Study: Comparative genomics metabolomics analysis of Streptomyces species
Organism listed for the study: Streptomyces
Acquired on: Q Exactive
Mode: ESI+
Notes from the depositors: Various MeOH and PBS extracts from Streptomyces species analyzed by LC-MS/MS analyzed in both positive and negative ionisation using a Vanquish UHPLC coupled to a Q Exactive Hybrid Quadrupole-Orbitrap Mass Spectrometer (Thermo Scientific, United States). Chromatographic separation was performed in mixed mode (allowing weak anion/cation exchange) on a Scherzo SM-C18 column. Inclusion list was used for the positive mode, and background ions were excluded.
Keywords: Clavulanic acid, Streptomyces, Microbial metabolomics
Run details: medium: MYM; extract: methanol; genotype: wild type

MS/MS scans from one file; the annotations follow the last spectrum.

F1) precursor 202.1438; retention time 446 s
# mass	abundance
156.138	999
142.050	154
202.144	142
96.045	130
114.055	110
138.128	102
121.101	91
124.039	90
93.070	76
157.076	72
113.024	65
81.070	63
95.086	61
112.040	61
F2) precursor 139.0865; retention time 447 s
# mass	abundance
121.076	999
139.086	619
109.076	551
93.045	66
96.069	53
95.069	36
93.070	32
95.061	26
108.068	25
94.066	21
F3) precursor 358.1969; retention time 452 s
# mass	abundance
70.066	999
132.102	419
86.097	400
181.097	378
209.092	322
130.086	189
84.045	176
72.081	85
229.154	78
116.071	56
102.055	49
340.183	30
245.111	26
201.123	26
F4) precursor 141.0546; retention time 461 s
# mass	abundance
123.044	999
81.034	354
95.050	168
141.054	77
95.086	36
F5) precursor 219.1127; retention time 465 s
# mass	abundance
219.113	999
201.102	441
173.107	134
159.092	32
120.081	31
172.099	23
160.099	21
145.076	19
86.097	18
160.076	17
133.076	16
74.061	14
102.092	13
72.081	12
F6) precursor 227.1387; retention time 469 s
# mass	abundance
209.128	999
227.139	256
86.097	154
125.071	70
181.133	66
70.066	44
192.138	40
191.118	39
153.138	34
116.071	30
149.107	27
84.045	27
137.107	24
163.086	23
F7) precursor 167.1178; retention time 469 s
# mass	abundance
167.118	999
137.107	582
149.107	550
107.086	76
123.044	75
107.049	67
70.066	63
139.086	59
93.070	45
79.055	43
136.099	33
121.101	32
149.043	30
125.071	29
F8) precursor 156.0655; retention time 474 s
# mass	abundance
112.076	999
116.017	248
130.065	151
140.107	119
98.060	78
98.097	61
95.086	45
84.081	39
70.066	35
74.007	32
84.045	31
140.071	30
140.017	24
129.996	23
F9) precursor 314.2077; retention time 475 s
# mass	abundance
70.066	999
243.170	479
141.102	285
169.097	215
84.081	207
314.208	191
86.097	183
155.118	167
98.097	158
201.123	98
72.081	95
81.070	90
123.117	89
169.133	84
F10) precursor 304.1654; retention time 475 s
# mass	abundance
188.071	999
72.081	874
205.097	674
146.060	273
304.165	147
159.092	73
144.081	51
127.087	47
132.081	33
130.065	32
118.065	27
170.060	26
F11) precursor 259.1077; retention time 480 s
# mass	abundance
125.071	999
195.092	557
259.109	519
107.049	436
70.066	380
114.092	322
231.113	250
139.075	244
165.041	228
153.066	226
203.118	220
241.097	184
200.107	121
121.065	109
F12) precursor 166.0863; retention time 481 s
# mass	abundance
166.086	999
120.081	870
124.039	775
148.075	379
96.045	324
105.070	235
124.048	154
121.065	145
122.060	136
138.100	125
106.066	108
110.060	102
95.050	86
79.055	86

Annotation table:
F1 (202.1438): Composition C10H20NO3+; not identified further.
Peak formulas, by exact mass: m/z 202.144 C10H20NO3+ (precursor); m/z 156.138 C9H18NO+ (loss of CH2O2); m/z 138.128 C9H16N+ (loss of CH2O2 + H2O); m/z 121.101 C9H13+ (loss of CH7NO3); m/z 114.055 C5H8NO2+ (loss of C5H12O); m/z 96.045 C5H6NO+; m/z 95.086 C7H11+; m/z 93.070 C7H9+; m/z 81.070 C6H9+
F2 (139.0865): Ion C7H11N2O+, likely [M+H]+ of C7H10N2O; structure open.
Possible structures for C7H10N2O [M+H]+ (probability): 2-(3-methylpyrazin-2-yl)ethanol, Cc1nccnc1CCO (0.30); 2-(6-methylpyrazin-2-yl)ethanol, Cc1cncc(CCO)n1 (0.21); 2-(5-methylpyrazin-2-yl)ethanol, Cc1cnc(CCO)cn1 (0.05); 3-(2-methyl-1H-imidazol-5-yl)prop-2-en-1-ol, Cc1ncc(C=CCO)[nH]1 (0.03); something else (0.41)
Peak formulas, by exact mass: m/z 139.086 C7H11N2O+ (precursor); m/z 121.076 C7H9N2+ (loss of H2O); m/z 109.076 C6H9N2+ (loss of CH2O); m/z 93.045 C5H5N2+ (loss of C2H6O)
F3 (358.1969): Ion C16H28N3O6+, likely [M+H]+ of C16H27N3O6; structure open.
Possible structures for C16H27N3O6 [M+H]+ (probability): Glu-Pro-Ile, CCC(C)C(NC(=O)C1CCCN1C(=O)C(N)CCC(=O)O)C(=O)O (0.15); Glu-Pro-Leu, CC(C)CC(NC(=O)C1CCCN1C(=O)C(N)CCC(=O)O)C(=O)O (0.08); Glu-Ile-Pro, CCC(C)C(NC(=O)C(N)CCC(=O)O)C(=O)N1CCCC1C(=O)O (0.06); something else (0.71)
Peak formulas, by exact mass: m/z 229.154 C11H21N2O3+; m/z 209.092 C10H13N2O3+; m/z 181.097 C9H13N2O2+; m/z 132.102 C6H14NO2+; m/z 130.086 C6H12NO2+; m/z 116.071 C5H10NO2+; m/z 102.055 C4H8NO2+; m/z 86.097 C5H12N+; m/z 84.045 C4H6NO+; m/z 72.081 C4H10N+; m/z 70.066 C4H8N+
F4 (141.0546): Ion C7H9O3+, likely [M+H]+ of C7H8O3; structure open.
Peak formulas, by exact mass: m/z 141.054 C7H9O3+ (precursor); m/z 123.044 C7H7O2+ (loss of H2O); m/z 95.050 C6H7O+ (loss of CH2O2); m/z 81.034 C5H5O+ (loss of C2H4O2)
F5 (219.1127): Ion C12H15N2O2+, likely [M+H]+ of C12H14N2O2; structure open.
Peak formulas, by exact mass: m/z 219.113 C12H15N2O2+ (precursor); m/z 201.102 C12H13N2O+ (loss of H2O); m/z 173.107 C11H13N2+ (loss of CH2O2); m/z 159.092 C10H11N2+ (loss of C2H4O2); m/z 145.076 C9H9N2+ (loss of C3H6O2); m/z 120.081 C8H10N+ (loss of C4H5NO2)
F6 (227.1387): Ion C11H19N2O3+, likely [M+H]+ of C11H18N2O3; structure open. Estimated probability 0.88.
Peak formulas, by exact mass: m/z 227.139 C11H19N2O3+ (precursor); m/z 209.128 C11H17N2O2+ (loss of H2O); m/z 181.133 C10H17N2O+ (loss of CH2O2); m/z 125.071 C6H9N2O+; m/z 86.097 C5H12N+; m/z 70.066 C4H8N+
F7 (167.1178): Composition C9H15N2O+; not identified further. Estimated probability 0.99.
Peak formulas, by exact mass: m/z 167.118 C9H15N2O+ (precursor); m/z 149.107 C9H13N2+ (loss of H2O); m/z 139.086 C7H11N2O+ (loss of C2H4); m/z 137.107 C8H13N2+ (loss of CH2O); m/z 125.071 C6H9N2O+ (loss of C3H6); m/z 107.086 C8H11+ (loss of CH4N2O); m/z 107.049 C7H7O+ (loss of C2H8N2); m/z 93.070 C7H9+ (loss of C2H6N2O); m/z 79.055 C6H7+ (loss of C3H8N2O); m/z 70.066 C4H8N+ (loss of C5H7NO)
F8 (156.0655): Ion C7H10NO3+, likely [M+H]+ of C7H9NO3; structure open. Estimated probability 0.97.
Possible structures for C7H9NO3 [M+H]+ (probability): allomethadione, C=CCN1C(=O)OC(C)C1=O (0.21); something else (0.79)
Peak formulas, by exact mass: m/z 112.076 C6H10NO+ (loss of CO2); m/z 98.060 C5H8NO+ (loss of C2H2O2)
F9 (314.2077): Ion C15H28N3O4+, likely [M+H]+ of C15H27N3O4; structure open.
Peak formulas, by exact mass: m/z 314.208 C15H28N3O4+ (precursor); m/z 243.170 C12H23N2O3+ (loss of C3H5NO); m/z 201.123 C9H17N2O3+; m/z 169.133 C9H17N2O+; m/z 169.097 C8H13N2O2+; m/z 155.118 C8H15N2O+; m/z 141.102 C7H13N2O+; m/z 123.117 C9H15+; m/z 98.097 C6H12N+; m/z 86.097 C5H12N+; m/z 84.081 C5H10N+; m/z 81.070 C6H9+; m/z 72.081 C4H10N+; m/z 70.066 C4H8N+
F10 (304.1654): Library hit: Val-trp; C16H21N3O3; [M+H]+; CC(C)C(N)C(=O)NC(Cc1c[nH]c2ccccc12)C(=O)O. (Organic acids and derivatives > Carboxylic acids and derivatives).
Peak formulas, by exact mass: m/z 304.165 C16H22N3O3+ (precursor); m/z 205.097 C11H13N2O2+ (loss of C5H9NO); m/z 188.071 C11H10NO2+; m/z 170.060 C11H8NO+; m/z 159.092 C10H11N2+ tryptophan immonium; m/z 146.060 C9H8NO+; m/z 144.081 C10H10N+; m/z 132.081 C9H10N+; m/z 130.065 C9H8N+ indolylmethyl (quinolinium); m/z 127.087 C6H11N2O+; m/z 72.081 C4H10N+ valine immonium
F11 (259.1077): Ion C14H15N2O3+, likely [M+H]+ of C14H14N2O3; structure open.
Possible structures for C14H14N2O3 [M+H]+ (probability): O=C1NC(Cc2ccc(O)cc2)C(=O)N2CCC=C12 (0.40); something else (0.60)
Peak formulas, by exact mass: m/z 259.109 C14H15N2O3+ (precursor); m/z 241.097 C14H13N2O2+ (loss of H2O); m/z 231.113 C13H15N2O2+ (loss of CO); m/z 203.118 C12H15N2O+ (loss of C2O2); m/z 200.107 C13H14NO+ (loss of CHNO2); m/z 195.092 C13H11N2+ (loss of CH2O2 + H2O); m/z 153.066 C7H9N2O2+; m/z 139.075 C8H11O2+; m/z 125.071 C6H9N2O+; m/z 121.065 C8H9O+; m/z 107.049 C7H7O+; m/z 70.066 C4H8N+
F12 (166.0863): Ion C9H12NO2+, likely [M+H]+ of C9H11NO2; structure open.
Possible structures for C9H11NO2 [M+H]+ (probability): Phenylalanine, NC(Cc1ccccc1)C(=O)O (0.27); 3-amino-3-phenylpropionic acid, NC(CC(=O)O)c1ccccc1 (0.07); something else (0.66)
Peak formulas, by exact mass: m/z 166.086 C9H12NO2+ (precursor); m/z 148.075 C9H10NO+ (loss of H2O); m/z 124.039 C6H6NO2+ (loss of C3H6); m/z 122.060 C7H8NO+ (loss of C2H4O); m/z 121.065 C8H9O+ (loss of CH3NO); m/z 120.081 C8H10N+ (loss of CH2O2); m/z 110.060 C6H8NO+ (loss of C3H4O); m/z 106.066 C7H8N+ (loss of C2H4O2); m/z 105.070 C8H9+ (loss of CH3NO2); m/z 96.045 C5H6NO+ (loss of C4H6O); m/z 95.050 C6H7O+ (loss of C3H5NO); m/z 79.055 C6H7+ (loss of C3H5NO2)
